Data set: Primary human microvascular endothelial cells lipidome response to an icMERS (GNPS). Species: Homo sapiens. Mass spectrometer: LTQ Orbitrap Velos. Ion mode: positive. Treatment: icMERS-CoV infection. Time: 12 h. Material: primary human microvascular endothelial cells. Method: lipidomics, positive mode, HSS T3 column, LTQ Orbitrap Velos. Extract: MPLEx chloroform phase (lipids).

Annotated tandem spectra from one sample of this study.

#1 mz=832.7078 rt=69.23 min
184.073  999 C5H15NO4P+;
594.638  27;
814.938  54;
815.865  23
-> Level 3: PC O-40:0 | C48H98NO7P | [M+H]+.

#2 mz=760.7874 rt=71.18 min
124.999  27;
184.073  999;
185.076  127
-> Unknown.

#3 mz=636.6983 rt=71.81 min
282.315  67 C19H40N+;
296.330  171 C20H42N+;
300.325  497 C19H42NO+;
324.362  84 C22H46N+;
328.356  43 C21H46NO+;
338.377  84 C23H48N+;
352.393  193 C24H50N+;
356.387  394 C23H50NO+;
380.423  19;
604.639  12;
618.689  130 C43H88N+ (H2O lost);
636.699  999 C43H90NO+ (precursor)
-> Tentative composition C43H90NO+. Confidence 0.66.

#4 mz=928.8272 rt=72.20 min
93.069  60 C7H9+;
95.085  287 C7H11+;
97.101  118 C7H13+;
107.085  61 C8H11+;
109.101  206 C8H13+;
111.116  66 C8H15+;
121.101  187 C9H13+;
123.116  112 C9H15+;
135.116  160 C10H15+;
137.132  60 C10H17+;
149.132  94 C11H17+;
151.148  47 C11H19+;
163.147  61 C12H19+;
247.241  71 C18H31+;
265.252  243 C18H33O+;
291.267  80 C20H35O+;
293.283  47 C20H37O+;
339.288  86 C21H39O3+;
601.517  240 C39H69O4+;
602.520  84;
603.532  518 C39H71O4+;
604.536  171;
607.555  38;
629.548  999 C41H73O4+;
630.552  350;
631.563  247 C41H75O4+;
632.567  78;
657.577  45 C43H77O4+
-> [M+NH4]+ of TG 56:4, C59H106O6 (rule-based lipid annotation).

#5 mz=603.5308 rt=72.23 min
93.069  73 C7H9+;
95.085  387 C7H11+;
97.064  19 C6H9O+;
97.100  215 C7H13+;
99.080  19 C6H11O+;
107.085  87 C8H11+;
109.101  270 C8H13+;
111.080  30 C7H11O+;
111.116  118 C8H15+;
121.101  292 C9H13+;
123.116  129 C9H15+;
125.095  18 C8H13O+;
125.132  24 C9H17+;
135.116  303 C10H15+;
137.132  61 C10H17+;
139.111  42 C9H15O+;
149.132  157 C11H17+;
153.127  45 C10H17O+;
163.147  66 C12H19+;
165.163  67 C12H21+;
167.142  20 C11H19O+;
177.163  29 C13H21+;
191.179  22 C14H23+;
247.241  165 C18H31+;
265.251  331 C18H33O+;
266.255  29;
339.288  26 C21H39O3+;
603.532  999 C39H71O4+ (precursor)
-> Composition C39H71O4+; not identified further. Class: Glycerolipids. Confidence 1.00.

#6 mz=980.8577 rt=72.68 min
91.053  480 C7H7+;
93.069  460 C7H9+;
95.085  999 C7H11+;
97.100  431 C7H13+;
105.069  470 C8H9+;
107.085  315 C8H11+;
109.101  645 C8H13+;
119.085  461 C9H11+;
121.100  680 C9H13+;
123.116  461 C9H15+;
131.085  418 C10H11+;
133.101  513 C10H13+;
135.116  626 C10H15+;
145.101  342 C11H13+;
147.116  309 C11H15+;
149.132  324 C11H17+;
161.132  383 C12H17+;
605.548  382 C39H73O4+;
625.515  577 C41H69O4+;
629.548  446 C41H73O4+;
631.563  781 C41H75O4+;
633.578  497 C41H77O4+;
653.546  937 C43H73O4+;
655.562  297 C43H75O4+;
659.593  331 C43H79O4+;
679.563  600 C45H75O4+;
681.578  687 C45H77O4+;
687.625  636 C45H83O4+
-> [M+NH4]+ of TG 60:6, C63H110O6 (rule-based lipid annotation).

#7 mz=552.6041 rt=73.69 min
272.294  7 C17H38NO+;
282.315  20 C19H40N+;
296.330  135 C20H42N+;
300.325  89 C19H42NO+;
310.346  142 C21H44N+;
314.341  40 C20H44NO+;
328.356  28 C21H46NO+;
338.377  41 C23H48N+;
340.393  11 C23H50N+;
356.388  39 C23H50NO+ (C14H28 lost);
380.424  5;
398.434  9 C26H56NO+ (C11H22 lost);
464.518  31 C32H66N+ (C5H12O lost);
534.596  45 C37H76N+ (H2O lost);
552.606  999 C37H78NO+ (precursor)
-> Ion C37H78NO+, likely [M+H]+ of C37H77NO; structure open. Class: Organonitrogen compounds. Confidence 0.75.

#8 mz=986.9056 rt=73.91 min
93.069  31;
95.085  217 C7H11+;
97.100  142 C7H13+;
109.101  170 C8H13+;
111.116  110 C8H15+;
121.101  155 C9H13+;
123.116  82 C9H15+;
135.116  168 C10H15+;
137.132  45 C10H17+;
149.132  75 C11H17+;
151.147  32;
163.147  43 C12H19+;
237.222  35;
247.242  43 C18H31+;
265.252  132 C18H33O+;
275.271  31;
293.283  99 C20H37O+;
321.313  127 C22H41O+;
349.345  55 C24H45O+;
395.352  31;
575.503  30;
577.518  41 C37H69O4+;
603.533  272 C39H71O4+;
631.563  684 C41H75O4+;
659.594  810 C43H79O4+;
687.625  999 C45H83O4+;
713.643  54 C47H85O4+;
715.657  211 C47H87O4+
-> triacylglycerol; TG 60:3; C63H116O6; [M+NH4]+.

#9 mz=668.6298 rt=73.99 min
277.338  24;
299.361  24;
369.349  999 C27H45+;
544.540  21;
551.168  22;
640.617  29;
650.817  101;
651.768  70;
652.436  51;
659.874  25
-> Level 3: CE 18:1 | C45H78O2 | [M+NH4]+.

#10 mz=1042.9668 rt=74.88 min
95.085  112 C7H11+;
97.100  78 C7H13+;
109.101  82 C8H13+;
111.116  41 C8H15+;
121.101  67 C9H13+;
123.116  54 C9H15+;
135.116  79 C10H15+;
149.132  44 C11H17+;
275.272  27;
293.283  79 C20H37O+;
303.303  50 C22H39+;
321.314  165 C22H41O+;
367.320  21;
395.350  41 C25H47O3+;
631.563  24;
659.594  48 C43H79O4+;
687.625  999 C45H83O4+;
715.656  575 C47H87O4+;
743.690  61 C49H91O4+
-> Ion C67H128NO6+, likely [M+NH4]+ of C67H124O6; structure open. Class: Glycerolipids. Confidence 0.99.

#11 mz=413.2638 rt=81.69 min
175.052  51;
189.158  70;
209.196  39;
213.130  58;
255.247  73;
268.811  60;
301.212  999 C18H30NaO2+ (C6H8O2 lost);
302.290  152;
307.349  48;
313.132  79;
325.404  69;
327.290  44;
353.300  80;
354.201  75;
356.175  149;
357.410  148;
371.321  50;
395.361  396;
396.261  233 C24H37NaO3+•
-> Composition C24H38NaO4+; not identified further. Confidence 0.94.
